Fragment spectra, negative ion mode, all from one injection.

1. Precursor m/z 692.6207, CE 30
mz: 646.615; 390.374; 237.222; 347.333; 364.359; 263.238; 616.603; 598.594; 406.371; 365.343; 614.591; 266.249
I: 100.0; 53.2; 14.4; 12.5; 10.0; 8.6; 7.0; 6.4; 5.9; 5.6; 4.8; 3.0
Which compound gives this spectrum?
Composition C43H82NO5-; not identified further. Likely class: Sphingolipids. It comes off at 7.5 min.
Assigned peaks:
646.615 C42H80NO3-
616.603 C41H78NO2-
598.594 C41H76NO-
390.374 C26H48NO-
365.343 C24H45O2-
364.359 C24H46NO-
347.333 C24H43O-
263.238 C18H31O-
237.222 C16H29O-

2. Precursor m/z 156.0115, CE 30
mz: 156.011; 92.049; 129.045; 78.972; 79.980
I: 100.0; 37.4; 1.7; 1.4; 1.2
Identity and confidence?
Unknown. It comes off at 7.8 min.

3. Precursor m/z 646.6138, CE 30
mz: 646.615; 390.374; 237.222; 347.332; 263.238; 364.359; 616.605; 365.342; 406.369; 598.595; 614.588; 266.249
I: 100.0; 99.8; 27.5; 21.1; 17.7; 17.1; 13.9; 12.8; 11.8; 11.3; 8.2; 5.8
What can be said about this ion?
Composition C42H80NO3-; not identified further. Likely class: Sphingolipids. It comes off at 7.5 min.
Assigned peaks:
646.615 C42H80NO3- (precursor)
616.605 C41H78NO2-
614.588 C41H76NO2-
406.369 C26H48NO2-
390.374 C26H48NO-
365.342 C24H45O2-
364.359 C24H46NO-
347.332 C24H43O-
266.249 C17H32NO-
263.238 C18H31O-
237.222 C16H29O-

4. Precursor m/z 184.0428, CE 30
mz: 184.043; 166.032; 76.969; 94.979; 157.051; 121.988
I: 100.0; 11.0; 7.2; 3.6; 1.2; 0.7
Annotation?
Unassigned. It comes off at 8.0 min.

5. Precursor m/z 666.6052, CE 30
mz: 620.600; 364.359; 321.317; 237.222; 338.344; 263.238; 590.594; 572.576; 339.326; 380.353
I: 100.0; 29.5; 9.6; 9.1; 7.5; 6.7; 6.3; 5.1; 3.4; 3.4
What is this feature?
Composition C41H80NO5-; not identified further. Likely class: Sphingolipids. It comes off at 7.5 min.
Assigned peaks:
620.600 C40H78NO3-
364.359 C24H46NO-
338.344 C22H44NO-
321.317 C22H41O-
263.238 C18H31O-
237.222 C16H29O-

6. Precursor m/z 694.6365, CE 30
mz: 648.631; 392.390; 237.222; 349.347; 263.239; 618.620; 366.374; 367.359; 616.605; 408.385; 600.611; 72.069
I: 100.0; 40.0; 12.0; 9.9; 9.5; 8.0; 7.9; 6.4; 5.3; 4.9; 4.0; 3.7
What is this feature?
Composition C43H84NO5-; not identified further. Likely class: Sphingolipids. It comes off at 8.1 min.
Assigned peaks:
648.631 C42H82NO3-
618.620 C41H80NO2-
616.605 C41H78NO2-
408.385 C26H50NO2-
392.390 C26H50NO-
367.359 C24H47O2-
366.374 C24H48NO-
349.347 C24H45O-
263.239 C18H31O-
237.222 C16H29O-

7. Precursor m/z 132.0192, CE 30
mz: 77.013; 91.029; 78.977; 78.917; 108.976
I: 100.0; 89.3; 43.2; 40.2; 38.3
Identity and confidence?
No confident match or formula. It comes off at 7.7 min.

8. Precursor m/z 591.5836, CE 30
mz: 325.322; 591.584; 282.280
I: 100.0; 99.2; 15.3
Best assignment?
Composition C38H75N2O2-; not identified further. It comes off at 7.1 min.
Assigned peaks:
591.584 C38H75N2O2- (precursor)
325.322 C20H41N2O-
282.280 C18H36NO-

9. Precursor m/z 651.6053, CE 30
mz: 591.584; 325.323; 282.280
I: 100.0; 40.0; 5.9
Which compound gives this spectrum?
Ion C40H79N2O4-, likely [M+CH3COO]- of C38H76N2O2; structure open. Likely class: Fatty Acyls. It comes off at 7.1 min.
Candidates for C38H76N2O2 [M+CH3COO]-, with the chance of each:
0.46 CCCCCCCCCCCCCCCCCC(=O)NCCNC(=O)CCCCCCCCCCCCCCCCC
0.04 CCCCCCCCCCCCCCCC(C)C(=O)NCCNC(=O)C(C)CCCCCCCCCCCCCCC
0.50 other
Assigned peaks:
591.584 C38H75N2O2-
325.323 C20H41N2O-
282.280 C18H36NO-

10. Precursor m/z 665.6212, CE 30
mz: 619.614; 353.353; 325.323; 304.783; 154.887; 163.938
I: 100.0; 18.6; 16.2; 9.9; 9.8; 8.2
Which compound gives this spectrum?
Composition C41H81N2O4-; not identified further. Likely class: Fatty Acyls. It comes off at 7.7 min.
Assigned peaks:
619.614 C40H79N2O2-
353.353 C22H45N2O-
325.323 C20H41N2O-

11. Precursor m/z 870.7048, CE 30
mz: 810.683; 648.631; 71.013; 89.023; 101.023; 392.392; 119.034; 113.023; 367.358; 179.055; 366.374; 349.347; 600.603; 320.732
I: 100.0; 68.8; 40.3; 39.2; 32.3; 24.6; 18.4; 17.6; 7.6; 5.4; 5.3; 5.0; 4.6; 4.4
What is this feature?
Lipid HexCer 42:1;O2 (C48H93NO8, [M+CH3COO]-); chains and positions are not fixed. It comes off at 7.5 min.
Assigned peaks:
810.683 C48H92NO8-
648.631 C42H82NO3-
367.358 C24H47O2-
366.374 C24H48NO-
349.347 C24H45O-
119.034 C4H7O4-
113.023 C5H5O3-

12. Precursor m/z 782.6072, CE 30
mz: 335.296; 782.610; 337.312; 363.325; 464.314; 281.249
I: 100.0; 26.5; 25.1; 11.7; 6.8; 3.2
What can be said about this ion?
Ion C45H85NO7P-, likely [M-H]- of C45H86NO7P; structure open. Likely class: Glycerophospholipids. It comes off at 7.2 min.
Assigned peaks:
782.610 C45H85NO7P- (precursor)
464.314 C23H47NO6P-
337.312 C22H41O2-
335.296 C22H39O2-

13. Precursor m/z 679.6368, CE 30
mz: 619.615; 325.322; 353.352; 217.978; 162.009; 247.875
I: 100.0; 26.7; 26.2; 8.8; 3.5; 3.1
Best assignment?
Ion C42H83N2O4-, likely [M+CH3COO]- of C40H80N2O2; structure open. It comes off at 7.7 min.
Candidates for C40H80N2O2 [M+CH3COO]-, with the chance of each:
0.12 CCCCCCCCCCCCCCCCCCCC(=O)NCCNC(=O)CCCCCCCCCCCCCCCCC (in silico)
0.07 N-[2-methyl-3-(octadecanoylamino)propyl]octadecanamide, CCCCCCCCCCCCCCCCCC(=O)NCC(C)CNC(=O)CCCCCCCCCCCCCCCCC
0.81 other
Assigned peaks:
619.615 C40H79N2O2-
325.322 C20H41N2O-

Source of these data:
Organism or sample type: Homo sapiens
Acquired on: Thermo Q Exactive HF hybrid Orbitrap
Sample: method: reversed phase C18, negative mode; treatment: fatty acid supplementation; mass range: lowmz; material: iPSC-derived cardiomyocytes; time: 12 days; genotype: wild type
Title: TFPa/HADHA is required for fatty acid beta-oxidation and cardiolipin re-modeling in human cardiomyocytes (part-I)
